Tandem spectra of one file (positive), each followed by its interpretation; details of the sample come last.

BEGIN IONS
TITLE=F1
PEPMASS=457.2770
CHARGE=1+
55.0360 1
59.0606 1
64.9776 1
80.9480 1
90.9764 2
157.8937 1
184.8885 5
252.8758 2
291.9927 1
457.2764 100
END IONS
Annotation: No annotation. It comes off at 721 s.

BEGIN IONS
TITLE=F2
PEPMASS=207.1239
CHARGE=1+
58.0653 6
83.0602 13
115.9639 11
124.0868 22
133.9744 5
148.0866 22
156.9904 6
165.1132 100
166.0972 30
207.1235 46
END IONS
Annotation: Composition C10H15N4O+; not identified further. (p = 0.95). It comes off at 722 s.
Assigned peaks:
m/z 58.0653 C3H8N+
m/z 83.0602 C4H7N2+
m/z 124.0868 C6H10N3+ loss of C4H5NO
m/z 148.0866 C8H10N3+ loss of C2H5NO
m/z 165.1132 C8H13N4+ loss of C2H2O
m/z 166.0972 C8H12N3O+ loss of C2H3N
m/z 207.1235 precursor

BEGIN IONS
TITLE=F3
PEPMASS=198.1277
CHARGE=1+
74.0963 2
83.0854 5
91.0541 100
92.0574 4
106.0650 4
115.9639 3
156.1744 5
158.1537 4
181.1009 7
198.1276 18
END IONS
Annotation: Composition C14H16N+; not identified further. Class: Benzene and substituted derivatives. (p = 1.00). It comes off at 722 s.
Assigned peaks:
m/z 83.0854 C6H11+
m/z 91.0541 C7H7+
m/z 181.1009 C14H13+ loss of NH3
m/z 198.1276 precursor

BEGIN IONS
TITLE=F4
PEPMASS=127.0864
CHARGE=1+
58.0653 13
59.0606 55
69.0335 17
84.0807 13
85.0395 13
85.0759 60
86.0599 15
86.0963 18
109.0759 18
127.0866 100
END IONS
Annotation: Composition C6H11N2O+; not identified further. (p = 1.00). It comes off at 725 s.
Assigned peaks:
m/z 58.0653 C3H8N+ loss of C3H3NO
m/z 59.0606 C2H7N2+ loss of C4H4O
m/z 69.0335 C4H5O+ loss of C2H6N2
m/z 84.0807 C5H10N+ loss of HNCO
m/z 85.0395 C3H5N2O+ loss of C3H6
m/z 85.0759 C4H9N2+ loss of C2H2O
m/z 86.0599 C4H8NO+ loss of C2H3N
m/z 109.0759 C6H9N2+ loss of H2O
m/z 127.0866 precursor

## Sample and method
Source given for the study: built environment
Mass spectrometer: Q Exactive
Study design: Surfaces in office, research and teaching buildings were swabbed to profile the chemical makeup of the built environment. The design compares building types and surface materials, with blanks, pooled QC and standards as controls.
Setting: office building
Surface location: door_handle_labOrOffice
Extract: 50% ethanol
Method: C18 positive ESI Q Exactive Plus
Data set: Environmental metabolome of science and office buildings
